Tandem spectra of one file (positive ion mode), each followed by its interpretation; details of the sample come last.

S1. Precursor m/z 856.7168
High (20-100%): 856.7136 [precursor]
Mid (5-20%): 184.0728 [C9H12O4+•],761.5112,791.5398
Low (0-5%): 761.4799,773.5244,773.5424,791.5837,797.5036
Result: Level 3: PC O-42:2 | C50H98NO7P | [M+H]+. Retention 544 s.

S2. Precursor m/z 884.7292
High (20-100%): 573.4842,585.4592,587.4682 [C37H63O5+],599.4999,601.5129,611.4625,613.4777,613.5112 [C39H67NO4+•],849.7042 [C55H93O6+ loss of H2O + NH3],867.6854,867.7148 [C55H95O7+ loss of NH3]
Mid (5-20%): 575.5051 [C37H67O4+],639.4791,726.5578
Result: The ion is C55H98NO7+. Likely class: Glycerolipids. Retention 534 s.

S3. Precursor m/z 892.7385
High (20-100%): 892.7352 [precursor]
Mid (5-20%): 595.4717 [C39H63O4+],597.4865 [C39H65O4+],599.4982,875.7140 [C57H95O6+ loss of NH3]
Low (0-5%): 261.2225 [C18H29O+],337.2742 [C21H37O3+],571.4736 [C37H63O4+],573.4842,577.5215 [C37H69O4+],593.5089,619.5353,621.4906 [C41H65O4+],857.6888
Result: [M+NH4]+ of TG 54:8, C57H94O6 (rule-based lipid annotation). Sum composition; the individual chains are not resolved. Retention 582 s.

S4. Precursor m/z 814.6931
High (20-100%): 814.6889 [precursor]
Mid (5-20%): 517.4261 [C33H57O4+],519.4377,521.4532,597.4816,599.5021 [C39H67O4+],797.6591
Low (0-5%): 184.0728 [C9H12O4+•],493.4187,515.4116 [C33H55O4+],543.4459 [C35H59O4+],545.4467 [C34H59NO4+•],571.4780 [C37H63O4+],573.4907 [C37H65O4+]
Result: Level 4: C51H92NO6+. Retention 570 s.

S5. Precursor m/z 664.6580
High (20-100%): 278.2854 [C19H36N+],646.6496 [C43H84NO2+ loss of H2O],664.6599 [precursor]
Mid (5-20%): 264.2686 [C18H34N+],628.6410 [C43H82NO+ loss of 2 H2O]
Low (0-5%): 296.2977 [C19H38NO+]
Result: The ion is C43H86NO3+. Likely class: Sphingolipids. Retention 540 s.

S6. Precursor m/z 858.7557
High (20-100%): 547.4720 [C35H63O4+],601.5181 [C39H69O4+],841.6848
Mid (5-20%): 88.1143,184.0774 [C12H10NO+],549.4739,549.4988,573.4857,575.5059 [C37H67O4+],599.5161,763.4888
Low (0-5%): 793.5728
Result: C54H100NO6+; most likely C54H96O6 as [M+NH4]+. No structure assigned. Likely class: Glycerolipids. Retention 564 s.

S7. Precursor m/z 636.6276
High (20-100%): 264.2690 [C18H34N+],618.6179 [C41H80NO2+ loss of H2O],636.6284 [precursor]
Mid (5-20%): 282.2783,600.6045
Result: Fragments are those of a ceramide. Mass fits Cer 18:1;O2/23:0, C41H81NO3, as [M+H]+. Double-bond positions are not determined. Retention 517 s.

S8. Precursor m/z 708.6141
High (20-100%): 411.3451,435.3492 [C27H47O4+],575.5010,708.6121 [precursor]
Mid (5-20%): 59.0640,409.3343 [C25H45O4+],437.3524,463.3962,491.4176,519.4350,549.4831,603.5425,663.4762
Low (0-5%): 706.4292
Result: The ion is best explained as C43H82NO6+. Retention 533 s.

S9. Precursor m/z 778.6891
High (20-100%): 743.6191,778.6860 [precursor]
Mid (5-20%): 221.0477,473.3322,481.4242 [C30H57O4+],505.4193,519.4479,561.4872 [C36H65O4+],575.4999,577.5175,761.6320
Low (0-5%): 479.4084 [C30H55O4+],493.4279 [C31H57O4+],521.4485 [C32H59NO4+•]
Result: Precursor ion composition C48H92NO6+; no structure assigned. Retention 584 s.

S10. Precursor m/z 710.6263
High (20-100%): 411.3465 [C25H47O4+],437.3615 [C27H49O4+],710.6257 [precursor]
Mid (5-20%): 439.3791 [C27H51O4+],465.3908,493.4219,521.4566 [C33H61O4+],523.4748 [C33H63O4+],549.4857,577.5146
Low (0-5%): 239.2343,467.3969,493.4485,495.4346
Result: triacylglycerol; TG 40:1; C43H80O6; [M+NH4]+. Only the total of carbons and double bonds is known. Retention 551 s.

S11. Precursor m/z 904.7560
High (20-100%): 184.0728 [C9H12O4+•],293.2140 [C18H29O3+],577.5105 [C36H67NO4+•],577.5319,605.4806 [C37H65O6+],631.4891,887.7355 [C55H99O8+ loss of NH3]
Mid (5-20%): 275.1965,845.6246,869.7181,869.7618,887.7169
Low (0-5%): 613.4974
Result: Level 4: C55H102NO8+. Retention 541 s.

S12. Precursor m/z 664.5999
High (20-100%): 369.3524 [C27H45+],552.3420
Mid (5-20%): 132.1398 [C7H18NO+],147.1221,384.3336,608.3843,646.6550,647.5521,647.5775 [C45H75O2+ loss of NH3]
Result: Lipid: CE 18:3 (C45H74O2, [M+NH4]+). Retention 551 s.

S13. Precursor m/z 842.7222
High (20-100%): 547.4705,842.7200 [precursor]
Mid (5-20%): 545.4544,549.4854,597.4838,599.5031 [C39H67O4+],601.5161,825.6953 [C53H93O6+ loss of NH3]
Low (0-5%): 521.4597 [C33H61O4+],543.4378,569.4539,571.4744 [C37H63O4+],573.4885 [C37H65O4+],575.5043 [C37H67O4+]
Result: Lipid: TG 50:5 (C53H92O6, [M+NH4]+). Only the total of carbons and double bonds is known. Retention 587 s.

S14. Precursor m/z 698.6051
High (20-100%): 369.3520 [C27H45+],698.6057 [precursor]
Mid (5-20%): 370.3573,371.3566,645.5621 [C45H73O2+ loss of 2 H2O + NH3],663.5751 [C45H75O3+ loss of H2O + NH3],681.5832 [C45H77O4+ loss of NH3]
Result: C45H80NO4+; most likely C45H76O4 as [M+NH4]+. No structure assigned. Likely class: Steroids and steroid derivatives. Retention 525 s.

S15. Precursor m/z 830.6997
High (20-100%): 184.0729 [C9H12O4+•],830.7037 [precursor]
Low (0-5%): 88.1164,462.2675,599.4867,599.5098,700.4519,723.3335,723.3550,770.4523,771.4791
Result: [M+H]+ of PC O-40:1, C48H96NO7P (rule-based lipid annotation). Retention 541 s.

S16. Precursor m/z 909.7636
High (20-100%): 909.7681 [precursor]
Mid (5-20%): 824.6766 [C52H90NO6+ loss of C5H11N]
Low (0-5%): 59.0622,519.4444 [C33H59O4+],824.7087,873.6987
Result: The ion is C57H101N2O6+. Another ion of the same compound would help confirm this. Retention 591 s.

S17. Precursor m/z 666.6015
High (20-100%): 631.5676 [C41H75O4+ loss of H2O + NH3],666.6014 [precursor]
Mid (5-20%): 339.2916 [C21H39O3+],367.3252,369.3354 [C23H45O3+],631.5345,648.6490,649.5681
Result: C41H80NO5+; most likely C41H76O5 as [M+NH4]+. No structure assigned. Likely class: Glycerolipids. Retention 513 s.

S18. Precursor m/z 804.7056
High (20-100%): 804.7017 [precursor]
Mid (5-20%): 505.4207,507.4410 [C32H59O4+],509.4573 [C32H61O4+],545.4589 [C35H61O4+],547.4815,559.4743 [C36H63O4+],587.5062 [C38H67O4+],787.6774
Low (0-5%): 414.2658,519.4431 [C33H59O4+],522.5294 [C34H68NO2+],531.4431 [C34H59O4+],601.5193 [C39H69O4+]
Result: The ion is best explained as C50H94NO6+. Retention 587 s.

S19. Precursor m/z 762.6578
High (20-100%): 762.6609 [precursor]
Mid (5-20%): 465.3942 [C29H53O4+],467.4144,489.3952 [C31H53O4+],545.4543,573.4927 [C37H65O4+],575.5052 [C37H67O4+]
Low (0-5%): 184.0735,463.3771 [C29H51O4+],491.4126 [C31H55O4+],517.4214,547.4724 [C35H63O4+],601.5239 [C39H69O4+],745.6409 [C47H85O6+ loss of NH3]
Result: Lipid: TG 44:3 (C47H84O6, [M+NH4]+). Only the total of carbons and double bonds is known. Retention 561 s.

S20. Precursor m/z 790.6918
High (20-100%): 790.6892 [precursor]
Mid (5-20%): 491.4080,493.4237,495.4388,517.4236,519.4408 [C33H59O4+],545.4550,573.4863,575.5011,601.5177 [C39H69O4+],773.6568
Low (0-5%): 521.4562 [C33H61O4+],547.4714 [C35H63O4+],603.5355 [C39H71O4+]
Result: Formula only (level 4): ion C49H92NO6+; adduct uncertain. Retention 579 s.

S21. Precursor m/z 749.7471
High (20-100%): 632.6344 [C42H82NO2+],650.6461 [C42H84NO3+ loss of C6H13N],749.7490 [precursor]
Mid (5-20%): 264.2688 [C18H34N+],614.6268
Low (0-5%): 432.3520,433.3627
Result: [M+NH4]+ of Cer 48:2;O2, C48H93NO3. Retention 534 s.

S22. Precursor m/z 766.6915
High (20-100%): 467.4092 [C29H55O4+],493.4250 [C31H57O4+],521.4559 [C33H61O4+],549.4872 [C35H65O4+],577.5182 [C37H69O4+],766.6915 [precursor]
Mid (5-20%): 495.4424 [C31H59O4+]
Low (0-5%): 465.3917,523.4705,551.5032 [C35H67O4+]
Result: triacylglycerol; TG 44:1; C47H88O6; [M+NH4]+. Only the total of carbons and double bonds is known. Retention 589 s.

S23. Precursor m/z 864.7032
High (20-100%): 864.7117 [precursor]
Mid (5-20%): 565.4847 [C35H65O5+],577.5244,591.5018 [C37H67O5+],597.4895 [C39H65O4+]
Low (0-5%): 543.4449 [C35H59O4+],545.4504,551.4998,567.4468,569.4620 [C37H61O4+],577.5049,619.5405,782.5672,847.7426
Result: The ion is C55H94NO6+. Likely class: Glycerolipids. Retention 567 s.

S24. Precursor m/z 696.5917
High (20-100%): 369.3520 [C27H45+],696.5922 [precursor]
Mid (5-20%): 293.2121 [C18H29O3+],311.2238 [C18H31O4+],679.5729 [C45H75O4+ loss of NH3]
Result: C45H78NO4+; most likely C45H74O4 as [M+NH4]+. No structure assigned. Likely class: Steroids and steroid derivatives. Retention 556 s.

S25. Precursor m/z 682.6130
High (20-100%): 369.3534 [C27H45+],682.6226 [precursor]
Mid (5-20%): 175.1483 [C13H19+],243.2105 [C18H27+],279.2370,297.2451 [C18H33O3+],665.4278,665.5698
Low (0-5%): 135.1178 [C10H15+]
Result: [M+NH4]+ of CE 18:2;O, C45H76O3. Retention 591 s.

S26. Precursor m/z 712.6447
High (20-100%): 439.3774 [C27H51O4+],495.4419 [C31H59O4+],551.5056 [C35H67O4+],712.6439 [precursor]
Mid (5-20%): 411.3452,467.4056,523.4713 [C33H63O4+]
Low (0-5%): 579.5338 [C37H71O4+]
Result: [M+NH4]+ of TG 40:0, C43H82O6 (rule-based lipid annotation). Sum composition; the individual chains are not resolved. Retention 569 s.

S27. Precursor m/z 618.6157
High (20-100%): 264.2680 [C18H34N+],618.6193 [precursor]
Mid (5-20%): 250.2528 [C17H32N+],252.2678,282.2753,588.6092 [C40H78NO+ loss of CH2O],600.6100 [C41H78NO+ loss of H2O]
Result: The ion is C41H80NO2+. Likely class: Sphingolipids. Retention 520 s.

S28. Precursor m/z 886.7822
High (20-100%): 575.5027 [C37H67O4+],869.7216
Mid (5-20%): 88.1131,599.5038 [C39H67O4+],601.5137
Result: C56H104NO6+; most likely C56H100O6 as [M+NH4]+. No structure assigned. Likely class: Glycerolipids. Retention 582 s.

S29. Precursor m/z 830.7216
High (20-100%): 830.7173 [precursor]
Mid (5-20%): 533.4581 [C34H61O4+],535.4707,559.4728 [C36H63O4+],561.4867 [C36H65O4+],571.4663,573.4797 [C36H63NO4+•],599.5035 [C39H67O4+],813.7021 [C52H93O6+ loss of NH3]
Low (0-5%): 531.4529,545.4512,547.4766 [C35H63O4+],557.4635,585.4850
Result: Formula only (level 4): ion C52H96NO6+; adduct uncertain. Retention 590 s.

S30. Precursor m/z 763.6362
High (20-100%): 184.0757 [C12H10NO+],185.0802,283.0550,703.5668 [C40H80O7P+ loss of C2H8N2]
Mid (5-20%): 59.0642,282.0495,413.2572
Result: The ion is C42H88N2O7P+. Retention 513 s.

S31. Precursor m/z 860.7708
High (20-100%): 549.4864,575.5050 [C37H67O4+]
Mid (5-20%): 577.5192 [C37H69O4+],843.6871,843.7028
Low (0-5%): 88.1137,547.4648,551.5115
Result: Lipid: TG 51:3 (C54H98O6, [M+NH4]+). Sum composition; the individual chains are not resolved. Retention 579 s.

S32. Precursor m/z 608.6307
High (20-100%): 590.6221 [C40H80NO+ loss of H2O],608.6355 [precursor]
Mid (5-20%): 268.2990
Low (0-5%): 268.3211,286.3099 [C18H40NO+],340.3582 [C22H46NO+],340.3712
Result: C40H82NO2+; most likely C40H81NO2 as [M+H]+. No structure assigned. Likely class: Fatty Acyls. Retention 533 s.
Ranked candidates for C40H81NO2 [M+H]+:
- 0.30 N-[(2S,3R)-3-hydroxyoctadecan-2-yl]docosanamide, CCCCCCCCCCCCCCCCCCCCCC(=O)NC(C)C(O)CCCCCCCCCCCCCCC
- 0.05 CCCCCCCCCCCCCCCCCCCCCC(=O)NC(CO)CCCCCCCCCCCCCCCC (in silico)
- 0.65 none of these

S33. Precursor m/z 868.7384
High (20-100%): 573.4892 [C37H65O4+],868.7412 [precursor]
Mid (5-20%): 547.4727 [C35H63O4+],571.4727 [C37H63O4+],575.5063 [C37H67O4+],595.4751 [C39H63O4+],597.4897 [C39H65O4+],851.7161 [C55H95O6+ loss of NH3]
Low (0-5%): 261.2220 [C18H29O+],337.2766 [C21H37O3+],569.4575 [C37H61O4+],599.5050 [C39H67O4+],601.5219 [C39H69O4+],833.7077 [C55H93O5+ loss of H2O + NH3]
Result: [M+NH4]+ of TG 52:6, C55H94O6 (rule-based lipid annotation). Retention 590 s.

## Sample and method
Method: positive mode
Run type: pooled QC
Title: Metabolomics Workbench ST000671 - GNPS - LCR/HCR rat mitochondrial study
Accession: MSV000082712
